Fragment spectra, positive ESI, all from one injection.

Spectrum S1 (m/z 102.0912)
s [20-100%]: 74.060 [C3H8NO+ (loss of C2H4)],74.096 [C4H12N+ (loss of CO)],102.091 [C5H12NO+ precursor]
m [5-20%]: 57.070 [C4H9+ (loss of CH3NO)],58.065 [C3H8N+ (loss of C2H4O)],59.930,72.081 [C4H10N+ (loss of CH2O)],97.007
w [0-5%]: 53.065,55.073,56.050 [C3H6N+ (loss of C2H6O)],56.058,60.931,60.938,61.916,71.952,71.977,76.095,84.089
Interpretation: The ion is C5H12NO+. Confidence 1.00. It comes off at 8.6 min.

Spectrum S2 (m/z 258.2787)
s [20-100%]: 240.268 [C16H34N+ (loss of H2O)],258.279 [C16H36NO+ precursor]
m [5-20%]: 58.065 [C3H8N+],83.085 [C6H11+]
w [0-5%]: 55.054,57.070,97.101,152.142,155.116
Interpretation: Ion C16H36NO+, likely [M+H]+ of C16H35NO; structure open. Confidence 0.95. It comes off at 8.6 min.
Ranked candidates for C16H35NO [M+H]+: 22% 1-aminohexadecan-2-ol, CCCCCCCCCCCCCCC(O)CN; 3% CCCCCCCCCCCCC(O)CCCN (in silico); 75% something else

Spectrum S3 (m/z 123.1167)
s [20-100%]: 67.054 [C5H7+ (loss of C4H8)],81.070 [C6H9+ (loss of C3H6)],95.085 [C7H11+ (loss of C2H4)],105.070,123.117 [C9H15+ precursor]
m [5-20%]: 55.018,55.054 [C4H7+ (loss of C5H8)],57.070 [C4H9+ (loss of C5H6)],68.934,76.000,79.054 [C6H7+ (loss of C3H8)],80.049,93.070 [C7H9+ (loss of C2H6)],95.049,95.068,101.874,108.057
w [0-5%]: 53.039 [C4H5+ (loss of C5H10)],76.983,93.122
Interpretation: The ion is C9H15+. Confidence 1.00. It comes off at 8.6 min.

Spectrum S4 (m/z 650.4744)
s [20-100%]: 57.070 [C4H9+],69.070 [C5H9+],71.085 [C5H11+],81.070 [C6H9+],83.085 [C6H11+],85.101 [C6H13+],95.085 [C7H11+],97.101 [C7H13+],109.101 [C8H13+],111.117 [C8H15+],123.117 [C9H15+],509.456 [C32H61O4+]
m [5-20%]: 55.055 [C4H7+],67.054 [C5H7+],125.132 [C9H17+],137.132 [C10H17+],151.148 [C11H19+],193.195 [C14H25+],211.205 [C14H27O+],225.220 [C15H29O+],254.247 [C16H32NO+],285.241
Interpretation: Lipid: PE 29:0 (C34H68NO8P, [M+H]+). It comes off at 8.6 min.

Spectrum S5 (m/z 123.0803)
s [20-100%]: 81.070 [C6H9+ (loss of C2H2O)],123.080 [C8H11O+ precursor]
m [5-20%]: 67.054 [C5H7+ (loss of C3H4O)],95.085 [C7H11+ (loss of CO)]
w [0-5%]: 55.018 [C3H3O+ (loss of C5H8)],55.054 [C4H7+ (loss of C4H4O)],57.070 [C4H9+ (loss of C4H2O)],57.957,68.936,72.937,79.054 [C6H7+ (loss of C2H4O)],80.049,82.031,93.070 [C7H9+ (loss of CH2O)],94.078,95.049 [C6H7O+ (loss of C2H4)],105.070 [C8H9+ (loss of H2O)],108.057 [C7H8O+•]
Interpretation: Ion C8H11O+, likely [M+H]+ of C8H10O; structure open. Confidence 0.95. It comes off at 8.6 min.
Ranked candidates for C8H10O [M+H]+: 6% 3,4-Xylenol, Cc1ccc(O)cc1C; 4% 2-Methylbenzyl alcohol, Cc1ccccc1CO; 4% 2,4-dimethylphenol, Cc1ccc(O)c(C)c1; 4% 4-Ethylphenol, CCc1ccc(O)cc1; 4% 2,6-Xylenol, Cc1cccc(C)c1O; 78% something else

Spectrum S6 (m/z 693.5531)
s [20-100%]: 326.304 [C20H40NO2+],552.535 [C35H70NO3+]
m [5-20%]: 95.085 [C7H11+],308.294 [C20H38NO+],534.523 [C35H68NO2+]
w [0-5%]: 60.045,81.070,83.085,97.101,266.283,284.294
Interpretation: Ion C37H78N2O7P+, likely [M+H]+ of C37H77N2O7P; structure open. Class: Organic phosphoric acids and derivatives. Confidence 0.97. It comes off at 8.6 min.

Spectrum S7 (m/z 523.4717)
s [20-100%]: 57.070 [C4H9+],67.054 [C5H7+],69.070 [C5H9+],71.085 [C5H11+],81.070 [C6H9+],83.085 [C6H11+],85.101 [C6H13+],95.085 [C7H11+],97.101 [C7H13+],109.101 [C8H13+],123.117 [C9H15+]
m [5-20%]: 55.054 [C4H7+],111.117 [C8H15+],125.132 [C9H17+],137.132 [C10H17+],151.148 [C11H19+],225.221 [C15H29O+],523.471 [C33H63O4+ precursor]
w [0-5%]: 85.065,99.080,99.117,207.210
Interpretation: The ion is C33H63O4+. Confidence 1.00. It comes off at 8.5 min.

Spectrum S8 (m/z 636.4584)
s [20-100%]: 57.070 [C4H9+],71.085 [C5H11+],81.070 [C6H9+],83.085 [C6H11+],85.101 [C6H13+],95.085 [C7H11+],97.101 [C7H13+],109.101 [C8H13+],123.117 [C9H15+],495.440 [C31H59O4+]
m [5-20%]: 55.055 [C4H7+],67.054 [C5H7+],69.070 [C5H9+],80.948,111.117 [C8H15+],137.133 [C10H17+],225.221 [C15H29O+],240.232 [C15H30NO+],268.263 [C17H34NO+],271.226 [C16H31O3+]
w [0-5%]: 151.148 [C11H19+],299.257 [C18H35O3+]
Interpretation: PE 28:0, C33H66NO8P, [M+H]+; phosphatidylethanolamine by its class-specific fragments. Only the total of carbons and double bonds is known. It comes off at 8.6 min.

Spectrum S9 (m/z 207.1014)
s [20-100%]: 165.054 [C9H9O3+ (loss of C3H6)],207.101 [C12H15O3+ precursor]
m [5-20%]: 147.080 [C10H11O+ (loss of C2H4O2)],175.075 [C11H11O2+ (loss of CH4O)],192.078 [C11H12O3+•]
w [0-5%]: 80.948,83.013,84.960,91.054,119.085 [C9H11+ (loss of C3H4O3)],129.069,133.101,135.116,148.087,151.075,161.096,161.897,165.113,166.001,179.106 [C11H15O2+ (loss of CO)],189.162
Interpretation: The ion is C12H15O3+. Confidence 1.00. It comes off at 8.6 min.

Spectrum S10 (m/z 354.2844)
s [20-100%]: 59.049 [C3H7O+],103.075 [C5H11O2+]
m [5-20%]: 80.948,87.044 [C4H7O2+],101.096 [C6H13O+]
w [0-5%]: 53.010,80.929,81.002,82.945,89.060,99.961,119.070,120.114,125.016,138.907,155.110,163.133,180.979,280.230,296.117
Interpretation: Ion C17H40NO6+, likely [M+NH4]+ of C17H36O6; structure open. Class: Organooxygen compounds. Confidence 0.91. It comes off at 8.5 min.
Ranked candidates for C17H36O6 [M+NH4]+: 37% CCCCOCCOCCOCOCCOCCOCCCC; 63% something else

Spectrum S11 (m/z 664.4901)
s [20-100%]: 57.070 [C4H9+],69.070 [C5H9+],71.085 [C5H11+],81.070 [C6H9+],83.085 [C6H11+],85.101 [C6H13+],95.085 [C7H11+],97.101 [C7H13+],109.101 [C8H13+],111.117 [C8H15+],123.117 [C9H15+],523.471 [C33H63O4+]
m [5-20%]: 55.054 [C4H7+],67.054 [C5H7+],125.132 [C9H17+],137.132 [C10H17+],151.148 [C11H19+],207.210 [C15H27+],225.221 [C15H29O+],268.263 [C17H34NO+],299.257 [C18H35O3+]
w [0-5%]: 99.117
Interpretation: Fragments are those of a phosphatidylethanolamine. Mass fits PE 30:0, C35H70NO8P, as [M+H]+. It comes off at 8.6 min.

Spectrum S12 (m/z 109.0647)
s [20-100%]: 67.054 [C5H7+ (loss of C2H2O)],79.054 [C6H7+ (loss of CH2O)],81.070 [C6H9+ (loss of CO)],109.065 [C7H9O+ precursor]
m [5-20%]: 55.054 [C4H7+ (loss of C3H2O)],67.935,69.070,91.054 [C7H7+ (loss of H2O)]
w [0-5%]: 65.039 [C5H5+ (loss of C2H4O)],94.041,107.085
Interpretation: Ion C7H9O+, likely [M+H]+ of C7H8O; structure open. Confidence 0.99. It comes off at 8.6 min.

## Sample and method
Sample origin: Bacteroides thetaiotaomicron
Treatment: alkyne palmitic acid
Genotype: wild type
Method: positive mode, data-dependent MS2
Strain: VPI-5482
Title: Labeled B. thetaiotaomicron sphingolipids and host systems
